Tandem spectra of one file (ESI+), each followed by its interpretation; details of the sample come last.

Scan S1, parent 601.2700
dominant, 60-100%: 283.2057 [C20H27O+] 265.1953 [C20H25+]. major, 25-60%: 375.2542 [C23H35O4+] 199.1484 [C15H19+]. minor, 5-25%: 223.1488 [C17H19+] 185.1330 [C14H17+] 183.1172 [C14H15+] 145.1015 [C11H13+] 171.1172 [C13H15+] 131.0858 [C10H11+] 159.1172 [C12H15+] 197.1331 [C15H17+] 109.0286 [C6H5O2+] 601.2678 [C25H45O16+ precursor] 173.1331 [C13H17+] 209.1333 [C16H17+] 133.1015 [C10H13+] 157.1016 [C12H13+] 169.1017 [C13H13+] 105.0701 [C8H9+] 357.2436 [C23H33O3+] 119.0857 [C9H11+].
Result: Formula C25H44O16 ([M+H]+), rings plus double bonds: 4. No structure assigned. Elutes at 8.5 min.

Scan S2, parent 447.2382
dominant, 60-100%: 119.0859 [C9H11+] 173.0965 [C12H13O+] 145.1015 [C11H13+] 163.1121 [C11H15O+] 147.0808 [C10H11O+] 91.0544 [C7H7+] 239.1283 [C13H19O4+]. major, 25-60%: 131.0858 [C10H11+] 81.0338 [C5H5O+] 165.0912 [C10H13O2+] 265.1436 [C15H21O4+] 105.0700 [C8H9+] 79.0546 [C6H7+] 191.1073 [C12H15O2+] 93.0700 [C7H9+] 107.0494 [C7H7O+] 129.0700 [C10H9+] 117.0701 [C9H9+] 135.1168 [C10H15+] 135.0806 [C9H11O+]. minor, 5-25%: 107.0857 [C8H11+] 121.0649 [C8H9O+].
Result: The ion is C25H35O7+. Estimated probability 1.00. Elutes at 8.2 min.

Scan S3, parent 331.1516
dominant, 60-100%: 331.1527 [C17H24NaO5+ precursor]. minor, 5-25%: 271.1307 [C15H20NaO3+] 227.1841 151.0758 [C9H11O2+]. trace, 0-5%: 135.0806 [C9H11O+] 109.1014 [C8H13+] 119.0857 [C9H11+] 107.0858 [C8H11+] 226.1804 93.0699 [C7H9+] 313.1800 121.1013 [C9H13+] 163.0757 [C10H11O2+] 207.1380 [C13H19O2+] 95.0855 [C7H11+] 149.0965 [C10H13O+] 131.0856 [C10H11+] 81.0702 [C6H9+] 161.0965 [C11H13O+] 177.0918 [C11H13O2+] 105.0702 [C8H9+] 123.0808 [C8H11O+].
Result: Likely formula C17H24O5 ([M+Na]+, ion C17H24NaO5+). Estimated probability 0.96. Elutes at 8.8 min.

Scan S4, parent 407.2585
dominant, 60-100%: 407.2570 [C27H35O3+ precursor]. major, 25-60%: 95.0493 [C6H7O+]. minor, 5-25%: 145.1014 [C11H13+] 107.0857 [C8H11+] 171.1170 [C13H15+] 119.0859 [C9H11+] 105.0700 [C8H9+] 157.1015 [C12H13+] 93.0701 [C7H9+] 143.0859 [C11H11+] 159.1172 [C12H15+] 165.0912 [C10H13O2+] 199.1125 [C14H15O+] 151.0757 [C9H11O2+] 133.1017 [C10H13+] 203.1433 [C14H19O+] 81.0701 [C6H9+] 147.0806 [C10H11O+] 131.0860 [C10H11+] 123.0806 [C8H11O+] 149.0964 [C10H13O+] 161.0967 [C11H13O+].
Result: Best ion formula, uncertain: C27H35O3+. Estimated probability 0.84. Elutes at 8.4 min.

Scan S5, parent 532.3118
dominant, 60-100%: 229.1593 [C16H21O+] 145.1014 [C11H13+] 211.1486 [C16H19+] 131.0858 [C10H11+] 91.0544 [C7H7+]. major, 25-60%: 321.2069 [C19H29O4+] 169.1015 [C13H13+] 133.1015 [C10H13+] 105.0700 [C8H9+] 187.1485 [C14H19+] 117.0700 [C9H9+] 81.0701 [C6H9+] 93.0701 [C7H9+] 119.0857 [C9H11+] 79.0546 [C6H7+] 129.0700 [C10H9+] 121.1014 [C9H13+] 143.0858 [C11H11+] 109.0285 [C6H5O2+] 201.1637 [C15H21+] 111.0443 [C6H7O2+] 185.1328 [C14H17+].
Result: Likely formula C26H42O10 ([M+NH4]+, ion C26H46NO10+). Estimated probability 0.94. Elutes at 8.6 min.

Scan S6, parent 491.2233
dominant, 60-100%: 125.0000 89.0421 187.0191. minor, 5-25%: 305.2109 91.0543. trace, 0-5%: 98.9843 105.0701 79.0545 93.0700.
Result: No annotation. Elutes at 8.5 min.

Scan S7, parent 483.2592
dominant, 60-100%: 145.1015 [C11H13+] 229.1590 [C16H21O+] 131.0858 [C10H11+] 321.2066 [C19H29O4+] 211.1484 [C16H19+]. major, 25-60%: 187.1481 [C14H19+] 201.1641 [C15H21+] 119.0856 [C9H11+] 117.0697 [C9H9+] 149.0964 [C10H13O+] 133.1013 [C10H13+] 143.0854 [C11H11+] 91.0545 [C7H7+]. minor, 5-25%: 169.1014 [C13H13+] 105.0701 [C8H9+] 81.0702 [C6H9+] 185.1328 [C14H17+] 93.0700 [C7H9+] 129.0701 [C10H9+] 121.1014 [C9H13+] 147.0803 [C10H11O+] 155.0856 [C12H11+].
Result: The ion is C25H39O9+. Estimated probability 0.98. Elutes at 8.9 min.

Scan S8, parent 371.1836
dominant, 60-100%: 371.1837 [C20H28NaO5+ precursor]. minor, 5-25%: 311.1621 [C18H24NaO3+] 219.0997 [C11H16NaO3+] 107.0857 [C8H11+] 313.1998 123.0804 [C8H11O+]. trace, 0-5%: 249.1490 [C15H21O3+] 335.1836 207.1381 [C13H19O2+] 163.0757 [C10H11O2+] 81.0702 [C6H9+] 97.0646 [C6H9O+] 175.0739 [C9H12NaO2+] 109.0647 [C7H9O+] 91.0542 [C7H7+] 153.0907 [C9H13O2+] 95.0854 [C7H11+] 93.0702 [C7H9+] 133.1012 [C10H13+] 95.0493 [C6H7O+] 131.0856 [C10H11+] 121.0650 [C8H9O+].
Result: Likely formula C20H28O5 ([M+Na]+, ion C20H28NaO5+). Estimated probability 0.92. Elutes at 8.3 min.

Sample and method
Source: Pseudo-nitzschia delicatissima
Mass spectrometer: Q-Exactive
Sample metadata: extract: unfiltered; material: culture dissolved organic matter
Dataset: Pseudonitzschia Metabolomes
